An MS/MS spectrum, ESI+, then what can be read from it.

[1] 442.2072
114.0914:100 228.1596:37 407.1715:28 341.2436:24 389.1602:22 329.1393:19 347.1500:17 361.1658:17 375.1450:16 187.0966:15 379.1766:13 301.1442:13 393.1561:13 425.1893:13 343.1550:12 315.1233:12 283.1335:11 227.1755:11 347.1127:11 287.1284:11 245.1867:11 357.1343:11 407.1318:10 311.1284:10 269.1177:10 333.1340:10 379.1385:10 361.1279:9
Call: The ion is C21H32NO9+. Confidence 0.98. Retention 358 s.
Annotated peaks: 407.1715 C21H27O8+; 389.1602 C21H25O7+; 379.1385 C19H23O8+; 375.1450 C20H23O7+; 361.1658 C20H25O6+; 361.1279 C19H21O7+; 357.1343 C20H21O6+; 347.1500 C19H23O6+; 347.1127 C18H19O7+; 343.1550 C20H23O5+; 333.1340 C18H21O6+; 329.1393 C19H21O5+; 315.1233 C18H19O5+; 311.1284 C19H19O4+; 301.1442 C18H21O4+; 283.1335 C18H19O3+; 228.1596 C12H22NO3+; 187.0966 C9H15O4+

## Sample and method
Source given for the study: environmental samples
MS platform: Q Exactive
Study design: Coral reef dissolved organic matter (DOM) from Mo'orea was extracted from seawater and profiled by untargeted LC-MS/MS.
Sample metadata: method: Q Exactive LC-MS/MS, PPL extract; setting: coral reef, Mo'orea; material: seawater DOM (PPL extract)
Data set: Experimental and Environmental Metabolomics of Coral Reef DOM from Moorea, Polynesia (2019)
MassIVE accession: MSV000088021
